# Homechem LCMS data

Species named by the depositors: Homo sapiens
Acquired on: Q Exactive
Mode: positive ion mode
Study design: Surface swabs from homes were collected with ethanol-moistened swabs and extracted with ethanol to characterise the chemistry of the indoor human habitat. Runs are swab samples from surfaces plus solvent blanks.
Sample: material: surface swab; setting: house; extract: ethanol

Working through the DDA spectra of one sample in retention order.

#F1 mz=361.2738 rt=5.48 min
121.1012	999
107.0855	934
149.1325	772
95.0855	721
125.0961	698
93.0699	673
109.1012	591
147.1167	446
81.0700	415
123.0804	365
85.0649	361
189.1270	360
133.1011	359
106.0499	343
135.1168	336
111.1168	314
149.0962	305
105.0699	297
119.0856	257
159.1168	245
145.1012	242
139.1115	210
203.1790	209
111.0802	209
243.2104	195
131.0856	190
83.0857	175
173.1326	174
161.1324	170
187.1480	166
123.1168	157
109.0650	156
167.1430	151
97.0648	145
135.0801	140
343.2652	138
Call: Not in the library, but it fragments like FA 18:4 ethyl ester offset by +56.0262 = +C3H4O. Formula C23H36O3, [M+H]+. Treat the relationship as a lead only.
Peak assignments: 81.0700 = C6H9+ | 83.0857 = C6H11+ | 85.0649 = C5H9O+ | 93.0699 = C7H9+ | 95.0855 = C7H11+ | 97.0648 = C6H9O+ | 105.0699 = C8H9+ | 107.0855 = C8H11+ | 109.1012 = C8H13+ | 111.0802 = C7H11O+ | 119.0856 = C9H11+ | 123.0804 = C8H11O+ | 123.1168 = C9H15+ | 131.0856 = C10H11+ | 133.1011 = C10H13+ | 135.1168 = C10H15+ | 139.1115 = C9H15O+ | 145.1012 = C11H13+ | 147.1167 = C11H15+ | 149.0962 = C10H13O+ | 149.1325 = C11H17+ | 159.1168 = C12H15+ | 161.1324 = C12H17+ | 173.1326 = C13H17+ | 189.1270 = C13H17O+

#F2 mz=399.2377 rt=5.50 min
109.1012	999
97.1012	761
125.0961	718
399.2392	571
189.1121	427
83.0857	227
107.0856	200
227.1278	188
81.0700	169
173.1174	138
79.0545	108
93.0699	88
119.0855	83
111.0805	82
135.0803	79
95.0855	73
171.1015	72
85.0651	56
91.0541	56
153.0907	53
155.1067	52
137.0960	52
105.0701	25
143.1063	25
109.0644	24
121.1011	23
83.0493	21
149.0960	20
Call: Composition C21H35O7+; not identified further. May be an in-source fragment. Estimated probability 0.94.
Peak assignments: 79.0545 = C6H7+ | 81.0700 = C6H9+ | 83.0857 = C6H11+ | 85.0651 = C5H9O+ | 91.0541 = C7H7+ | 93.0699 = C7H9+ | 95.0855 = C7H11+ | 97.1012 = C7H13+ | 107.0856 = C8H11+ | 109.1012 = C8H13+ | 111.0805 = C7H11O+ | 119.0855 = C9H11+ | 137.0960 = C9H13O+ | 153.0907 = C9H13O2+ | 155.1067 = C9H15O2+ | 171.1015 = C9H15O3+ | 173.1174 = C9H17O3+ | 189.1121 = C9H17O4+ | 227.1278 = C12H19O4+ | 399.2392 = C21H35O7+ precursor

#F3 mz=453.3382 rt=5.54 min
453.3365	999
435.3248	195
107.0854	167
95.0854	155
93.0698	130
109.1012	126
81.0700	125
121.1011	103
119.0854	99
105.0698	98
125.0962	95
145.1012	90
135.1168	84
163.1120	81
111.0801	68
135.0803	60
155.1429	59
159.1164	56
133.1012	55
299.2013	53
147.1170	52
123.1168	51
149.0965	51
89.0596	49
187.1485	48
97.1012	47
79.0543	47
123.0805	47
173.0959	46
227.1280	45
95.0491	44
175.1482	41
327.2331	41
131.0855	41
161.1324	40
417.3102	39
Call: Composition C30H45O3+; not identified further. Estimated probability 1.00.
Peak assignments: 79.0543 = C6H7+ | 81.0700 = C6H9+ | 93.0698 = C7H9+ | 95.0491 = C6H7O+ | 95.0854 = C7H11+ | 97.1012 = C7H13+ | 105.0698 = C8H9+ | 107.0854 = C8H11+ | 109.1012 = C8H13+ | 111.0801 = C7H11O+ | 119.0854 = C9H11+ | 123.0805 = C8H11O+ | 123.1168 = C9H15+ | 131.0855 = C10H11+ | 133.1012 = C10H13+ | 135.1168 = C10H15+ | 145.1012 = C11H13+ | 147.1170 = C11H15+ | 149.0965 = C10H13O+ | 155.1429 = C10H19O+ | 159.1164 = C12H15+ | 161.1324 = C12H17+ | 163.1120 = C11H15O+ | 173.0959 = C12H13O+ | 175.1482 = C13H19+ | 187.1485 = C14H19+ | 299.2013 = C20H27O2+ | 327.2331 = C22H31O2+ | 435.3248 = C30H43O2+ (H2O lost) | 453.3365 = C30H45O3+ precursor

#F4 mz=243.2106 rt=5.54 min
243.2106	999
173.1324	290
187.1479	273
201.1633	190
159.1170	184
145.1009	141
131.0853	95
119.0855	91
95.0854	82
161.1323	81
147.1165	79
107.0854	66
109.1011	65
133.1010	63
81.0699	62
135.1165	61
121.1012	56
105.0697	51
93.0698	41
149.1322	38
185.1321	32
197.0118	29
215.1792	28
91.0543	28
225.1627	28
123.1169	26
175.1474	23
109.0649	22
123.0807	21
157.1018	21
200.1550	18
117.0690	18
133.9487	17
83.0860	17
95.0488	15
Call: Composition C18H27+; not identified further. Estimated probability 1.00.
Peak assignments: 81.0699 = C6H9+ | 83.0860 = C6H11+ | 91.0543 = C7H7+ | 93.0698 = C7H9+ | 95.0854 = C7H11+ | 105.0697 = C8H9+ | 107.0854 = C8H11+ | 109.1011 = C8H13+ | 117.0690 = C9H9+ | 119.0855 = C9H11+ | 123.1169 = C9H15+ | 131.0853 = C10H11+ | 133.1010 = C10H13+ | 135.1165 = C10H15+ | 145.1009 = C11H13+ (C7H14 lost) | 147.1165 = C11H15+ (C7H12 lost) | 149.1322 = C11H17+ (C7H10 lost) | 157.1018 = C12H13+ (C6H14 lost) | 159.1170 = C12H15+ (C6H12 lost) | 161.1323 = C12H17+ (C6H10 lost) | 173.1324 = C13H17+ (C5H10 lost) | 175.1474 = C13H19+ (C5H8 lost) | 185.1321 = C14H17+ (C4H10 lost) | 187.1479 = C14H19+ (C4H8 lost) | 201.1633 = C15H21+ (C3H6 lost) | 215.1792 = C16H23+ (C2H4 lost) | 243.2106 = C18H27+ precursor

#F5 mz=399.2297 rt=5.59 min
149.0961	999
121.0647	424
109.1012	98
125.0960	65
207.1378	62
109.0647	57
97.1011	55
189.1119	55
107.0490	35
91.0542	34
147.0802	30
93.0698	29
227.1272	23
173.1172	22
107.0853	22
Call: Composition C23H36KO3+; not identified further. Another ion of the same compound would help confirm this. Estimated probability 0.95.
Peak assignments: 97.1011 = C7H13+ | 109.0647 = C7H9O+ | 109.1012 = C8H13+ | 121.0647 = C8H9O+ | 149.0961 = C10H13O+ | 207.1378 = C13H19O2+

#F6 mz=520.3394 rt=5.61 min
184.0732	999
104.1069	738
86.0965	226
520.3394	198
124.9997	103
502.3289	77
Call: Lipid: LPC 18:2 (C26H50NO7P, [M+H]+).
Peak assignments: 86.0965 = C5H12N+ | 104.1069 = C5H14NO+ | 124.9997 = C2H6O4P+ | 184.0732 = C5H15NO4P+ | 502.3289 = C26H49NO6P+ (H2O lost) | 520.3394 = C26H51NO7P+ precursor

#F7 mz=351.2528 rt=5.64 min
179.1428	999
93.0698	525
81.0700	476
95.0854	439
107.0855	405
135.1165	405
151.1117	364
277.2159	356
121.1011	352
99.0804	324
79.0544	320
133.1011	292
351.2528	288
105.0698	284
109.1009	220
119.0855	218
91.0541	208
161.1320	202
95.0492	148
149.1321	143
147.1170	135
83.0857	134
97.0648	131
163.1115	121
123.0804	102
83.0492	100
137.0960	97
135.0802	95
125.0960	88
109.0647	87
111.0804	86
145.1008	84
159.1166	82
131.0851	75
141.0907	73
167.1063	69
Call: Level 3: related to FA 18:3;O, with +C3H4O (+56.0262 Da). So [M+H]+ of C21H34O4.
Peak assignments: 79.0544 = C6H7+ | 81.0700 = C6H9+ | 83.0492 = C5H7O+ | 83.0857 = C6H11+ | 91.0541 = C7H7+ | 93.0698 = C7H9+ | 95.0492 = C6H7O+ | 95.0854 = C7H11+ | 97.0648 = C6H9O+ | 99.0804 = C6H11O+ | 105.0698 = C8H9+ | 107.0855 = C8H11+ | 109.0647 = C7H9O+ | 109.1009 = C8H13+ | 111.0804 = C7H11O+ | 119.0855 = C9H11+ | 123.0804 = C8H11O+ | 131.0851 = C10H11+ | 133.1011 = C10H13+ | 135.1165 = C10H15+ | 137.0960 = C9H13O+ | 141.0907 = C8H13O2+ | 145.1008 = C11H13+ | 147.1170 = C11H15+ | 149.1321 = C11H17+ | 151.1117 = C10H15O+ | 159.1166 = C12H15+ | 161.1320 = C12H17+ | 163.1115 = C11H15O+ | 179.1428 = C12H19O+ | 277.2159 = C18H29O2+ (C3H6O2 lost) | 351.2528 = C21H35O4+ precursor

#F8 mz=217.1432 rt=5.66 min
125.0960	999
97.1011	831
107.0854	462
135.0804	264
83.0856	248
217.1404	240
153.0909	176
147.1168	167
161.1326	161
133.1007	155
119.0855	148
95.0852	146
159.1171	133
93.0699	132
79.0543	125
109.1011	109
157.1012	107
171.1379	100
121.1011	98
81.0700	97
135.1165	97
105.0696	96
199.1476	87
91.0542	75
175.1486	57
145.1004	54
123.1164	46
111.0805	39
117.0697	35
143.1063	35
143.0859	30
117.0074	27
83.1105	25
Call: Composition C11H21O4+; not identified further. Estimated probability 1.00.
Peak assignments: 79.0543 = C6H7+ | 81.0700 = C6H9+ | 83.0856 = C6H11+ | 91.0542 = C7H7+ | 93.0699 = C7H9+ | 95.0852 = C7H11+ | 97.1011 = C7H13+ | 105.0696 = C8H9+ | 107.0854 = C8H11+ | 109.1011 = C8H13+ | 119.0855 = C9H11+ (C2H10O4 lost) | 123.1164 = C9H15+ (C2H6O4 lost) | 133.1007 = C10H13+ (CH8O4 lost) | 135.1165 = C10H15+ (CH6O4 lost) | 145.1004 = C11H13+ (H8O4 lost) | 153.0909 = C9H13O2+ (C2H8O2 lost) | 171.1379 = C10H19O2+ (CH2O2 lost)

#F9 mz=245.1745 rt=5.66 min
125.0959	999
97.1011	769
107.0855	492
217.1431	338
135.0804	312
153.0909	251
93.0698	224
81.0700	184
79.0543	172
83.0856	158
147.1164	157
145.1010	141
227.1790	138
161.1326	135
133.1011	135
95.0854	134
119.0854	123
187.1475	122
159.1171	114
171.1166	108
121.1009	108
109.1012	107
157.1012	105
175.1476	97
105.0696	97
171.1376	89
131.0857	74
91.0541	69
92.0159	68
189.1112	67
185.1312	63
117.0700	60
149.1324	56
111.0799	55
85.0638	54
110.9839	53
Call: [M+H]+ of C13H24O4. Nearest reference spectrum Diethyl azelate, O(CC)C(=O)CCCCCCCC(=O)OCC; the fit is partial, so an isomer is as likely.
Peak assignments: 81.0700 = C6H9+ | 83.0856 = C6H11+ | 91.0541 = C7H7+ | 93.0698 = C7H9+ | 95.0854 = C7H11+ | 97.1011 = C7H13+ | 107.0855 = C8H11+ | 109.1012 = C8H13+ | 111.0799 = C7H11O+ | 171.1376 = C10H19O2+ (C3H6O2 lost) | 217.1431 = C11H21O4+ (C2H4 lost)

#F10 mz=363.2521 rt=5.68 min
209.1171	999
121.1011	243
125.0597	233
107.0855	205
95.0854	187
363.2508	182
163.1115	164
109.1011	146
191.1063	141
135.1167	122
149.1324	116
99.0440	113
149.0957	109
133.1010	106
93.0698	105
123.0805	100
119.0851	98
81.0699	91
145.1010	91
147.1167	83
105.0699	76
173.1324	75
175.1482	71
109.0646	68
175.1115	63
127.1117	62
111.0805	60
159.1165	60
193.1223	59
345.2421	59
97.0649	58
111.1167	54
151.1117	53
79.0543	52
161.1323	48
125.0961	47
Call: Composition C22H35O4+; not identified further. Estimated probability 0.99.
Peak assignments: 79.0543 = C6H7+ | 81.0699 = C6H9+ | 93.0698 = C7H9+ | 95.0854 = C7H11+ | 97.0649 = C6H9O+ | 99.0440 = C5H7O2+ | 105.0699 = C8H9+ | 107.0855 = C8H11+ | 109.0646 = C7H9O+ | 109.1011 = C8H13+ | 111.0805 = C7H11O+ | 111.1167 = C8H15+ | 119.0851 = C9H11+ | 123.0805 = C8H11O+ | 125.0597 = C7H9O2+ | 127.1117 = C8H15O+ | 133.1010 = C10H13+ | 135.1167 = C10H15+ | 145.1010 = C11H13+ | 147.1167 = C11H15+ | 149.0957 = C10H13O+ | 149.1324 = C11H17+ | 151.1117 = C10H15O+ | 159.1165 = C12H15+ | 161.1323 = C12H17+ | 163.1115 = C11H15O+ | 173.1324 = C13H17+ | 175.1115 = C12H15O+ | 175.1482 = C13H19+ | 191.1063 = C12H15O2+ | 193.1223 = C12H17O2+ | 209.1171 = C12H17O3+ | 345.2421 = C22H33O3+ (H2O lost) | 363.2508 = C22H35O4+ precursor

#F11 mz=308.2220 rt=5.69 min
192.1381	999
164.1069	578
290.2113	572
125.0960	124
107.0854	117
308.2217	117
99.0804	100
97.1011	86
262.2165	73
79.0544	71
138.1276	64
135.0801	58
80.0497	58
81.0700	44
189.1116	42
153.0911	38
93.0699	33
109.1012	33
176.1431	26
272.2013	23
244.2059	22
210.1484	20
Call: Composition C18H30NO3+; not identified further. Estimated probability 1.00.
Peak assignments: 79.0544 = C6H7+ | 80.0497 = C5H6N+ | 81.0700 = C6H9+ | 97.1011 = C7H13+ | 99.0804 = C6H11O+ | 107.0854 = C8H11+ | 138.1276 = C9H16N+ | 164.1069 = C10H14NO+ | 192.1381 = C12H18NO+ | 262.2165 = C17H28NO+ (CH2O2 lost) | 290.2113 = C18H28NO2+ (H2O lost) | 308.2217 = C18H30NO3+ precursor

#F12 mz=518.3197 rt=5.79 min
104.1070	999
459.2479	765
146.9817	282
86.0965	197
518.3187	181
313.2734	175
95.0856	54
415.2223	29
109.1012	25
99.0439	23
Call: LPC 16:0, C24H50NO7P, [M+Na]+ (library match).
Peak assignments: 86.0965 = C5H12N+ | 95.0856 = C7H11+ | 104.1070 = C5H14NO+ | 109.1012 = C8H13+ | 146.9817 = C2H5NaO4P+ | 313.2734 = C19H37O3+ | 415.2223 = C19H37NaO6P+ | 459.2479 = C21H41NaO7P+ (C3H9N lost) | 518.3187 = C24H50NNaO7P+ precursor

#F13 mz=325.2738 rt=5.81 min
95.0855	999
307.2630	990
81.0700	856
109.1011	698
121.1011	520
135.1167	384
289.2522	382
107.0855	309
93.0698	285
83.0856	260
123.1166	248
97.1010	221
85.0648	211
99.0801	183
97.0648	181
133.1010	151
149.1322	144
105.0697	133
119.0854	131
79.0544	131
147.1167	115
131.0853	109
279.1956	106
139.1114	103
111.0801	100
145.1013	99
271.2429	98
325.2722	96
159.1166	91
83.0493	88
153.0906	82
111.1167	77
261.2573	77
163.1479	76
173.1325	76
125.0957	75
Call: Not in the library, but it fragments like FA 20:2 offset by +15.9949 = +O. Likely C20H36O3, observed as [M+H]+. Reads as an extra oxygen (hydroxylated or oxidized form). The link is tentative.
Peak assignments: 79.0544 = C6H7+ | 81.0700 = C6H9+ | 83.0493 = C5H7O+ | 83.0856 = C6H11+ | 85.0648 = C5H9O+ | 93.0698 = C7H9+ | 95.0855 = C7H11+ | 97.0648 = C6H9O+ | 97.1010 = C7H13+ | 99.0801 = C6H11O+ | 105.0697 = C8H9+ | 107.0855 = C8H11+ | 109.1011 = C8H13+ | 111.0801 = C7H11O+ | 111.1167 = C8H15+ | 119.0854 = C9H11+ | 123.1166 = C9H15+ | 133.1010 = C10H13+ | 135.1167 = C10H15+ | 139.1114 = C9H15O+ | 147.1167 = C11H15+ | 149.1322 = C11H17+ | 153.0906 = C9H13O2+ | 163.1479 = C12H19+ | 289.2522 = C20H33O+ (2 H2O lost) | 307.2630 = C20H35O2+ (H2O lost) | 325.2722 = C20H37O3+ precursor

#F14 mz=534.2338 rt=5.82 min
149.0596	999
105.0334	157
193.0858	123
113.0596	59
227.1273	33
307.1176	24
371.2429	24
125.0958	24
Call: Ion C27H36NO10+, likely [M+NH4]+ of C27H32O10; structure open. Estimated probability 0.94.
Structure candidates for C27H32O10 [M+NH4]+, most likely first: O=C(CCCC(=O)OCCOCCOC(=O)c1ccccc1)OCCOCCOC(=O)c1ccccc1 (in silico): 0.17 | CC(CC(=O)OCCOCCOC(=O)c1ccccc1)C(=O)OCCOCCOC(=O)c1ccccc1 (in silico): 0.03 | other: 0.80
Peak assignments: 105.0334 = C7H5O+ | 113.0596 = C6H9O2+ | 149.0596 = C9H9O2+ | 193.0858 = C11H13O3+

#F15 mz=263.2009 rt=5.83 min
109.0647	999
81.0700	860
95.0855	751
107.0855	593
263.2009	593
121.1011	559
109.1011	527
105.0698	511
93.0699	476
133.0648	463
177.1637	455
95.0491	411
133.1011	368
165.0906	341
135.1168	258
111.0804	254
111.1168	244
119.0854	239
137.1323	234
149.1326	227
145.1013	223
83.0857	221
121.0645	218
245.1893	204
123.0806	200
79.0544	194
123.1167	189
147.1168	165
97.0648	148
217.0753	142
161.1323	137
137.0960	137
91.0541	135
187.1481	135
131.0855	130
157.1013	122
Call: Composition C17H27O2+; not identified further. Estimated probability 1.00.
Peak assignments: 79.0544 = C6H7+ | 81.0700 = C6H9+ | 83.0857 = C6H11+ | 91.0541 = C7H7+ | 93.0699 = C7H9+ | 95.0491 = C6H7O+ | 95.0855 = C7H11+ | 97.0648 = C6H9O+ | 105.0698 = C8H9+ | 107.0855 = C8H11+ | 109.0647 = C7H9O+ | 109.1011 = C8H13+ | 111.0804 = C7H11O+ | 111.1168 = C8H15+ | 119.0854 = C9H11+ | 121.0645 = C8H9O+ | 123.0806 = C8H11O+ | 123.1167 = C9H15+ | 131.0855 = C10H11+ | 133.0648 = C9H9O+ | 133.1011 = C10H13+ | 135.1168 = C10H15+ | 137.0960 = C9H13O+ | 137.1323 = C10H17+ | 145.1013 = C11H13+ | 147.1168 = C11H15+ | 149.1326 = C11H17+ | 161.1323 = C12H17+ | 165.0906 = C10H13O2+ (C7H14 lost) | 177.1637 = C13H21+ (C4H6O2 lost) | 187.1481 = C14H19+ (C3H8O2 lost) | 245.1893 = C17H25O+ (H2O lost) | 263.2009 = C17H27O2+ precursor

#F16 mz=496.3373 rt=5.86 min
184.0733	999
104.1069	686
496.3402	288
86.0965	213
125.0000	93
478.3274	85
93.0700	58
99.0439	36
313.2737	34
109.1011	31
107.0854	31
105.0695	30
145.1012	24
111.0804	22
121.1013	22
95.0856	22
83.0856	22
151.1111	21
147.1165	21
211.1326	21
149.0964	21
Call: LPC 16:0, C24H50NO7P, [M+H]+; lysophosphatidylcholine by its class-specific fragments.
Peak assignments: 86.0965 = C5H12N+ | 93.0700 = C7H9+ | 104.1069 = C5H14NO+ | 125.0000 = C2H6O4P+ | 184.0733 = C5H15NO4P+ | 478.3274 = C24H49NO6P+ (H2O lost) | 496.3402 = C24H51NO7P+ precursor

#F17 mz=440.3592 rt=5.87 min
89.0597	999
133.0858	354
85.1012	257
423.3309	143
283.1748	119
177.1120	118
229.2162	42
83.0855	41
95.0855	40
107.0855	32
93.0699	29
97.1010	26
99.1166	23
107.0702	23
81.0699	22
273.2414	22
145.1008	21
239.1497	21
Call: Ion C22H50NO7+, likely [M+NH4]+ of C22H46O7; structure open. Estimated probability 0.97.
Structure candidates for C22H46O7 [M+NH4]+, most likely first: CCCCCCCCCCOCCOCCOCCOCCOCCOCCO: 0.45 | CC(C)CCCCCCCOCCOCCOCCOCCOCCOCCO: 0.06 | other: 0.49
Peak assignments: 83.0855 = C6H11+ | 85.1012 = C6H13+ | 89.0597 = C4H9O2+ | 95.0855 = C7H11+ | 133.0858 = C6H13O3+ | 177.1120 = C8H17O4+ | 229.2162 = C14H29O2+ | 283.1748 = C12H27O7+ | 423.3309 = C22H47O7+ (NH3 lost)

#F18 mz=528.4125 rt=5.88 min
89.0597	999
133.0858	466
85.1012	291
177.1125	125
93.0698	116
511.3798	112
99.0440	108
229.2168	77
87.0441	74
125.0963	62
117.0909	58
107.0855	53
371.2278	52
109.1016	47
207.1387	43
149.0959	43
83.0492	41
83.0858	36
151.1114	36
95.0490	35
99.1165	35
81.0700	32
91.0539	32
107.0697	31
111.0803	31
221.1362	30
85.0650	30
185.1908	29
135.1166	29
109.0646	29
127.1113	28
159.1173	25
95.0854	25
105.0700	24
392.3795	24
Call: Ion C26H58NO9+, likely [M+NH4]+ of C26H54O9; structure open. Class: Organooxygen compounds. Estimated probability 0.98.
Structure candidates for C26H54O9 [M+NH4]+, most likely first: CCCCCCCCCCOCCOCCOCCOCCOCCOCCOCCOCCO: 0.46 | CC(C)CCCCCCCOCCOCCOCCOCCOCCOCCOCCOCCO: 0.05 | other: 0.49
Peak assignments: 83.0492 = C5H7O+ | 85.1012 = C6H13+ | 87.0441 = C4H7O2+ | 89.0597 = C4H9O2+ | 93.0698 = C7H9+ | 99.0440 = C5H7O2+ | 107.0855 = C8H11+ | 109.1016 = C8H13+ | 117.0909 = C6H13O2+ | 133.0858 = C6H13O3+ | 149.0959 = C10H13O+ | 177.1125 = C8H17O4+ | 207.1387 = C13H19O2+ | 229.2168 = C14H29O2+ | 371.2278 = C16H35O9+
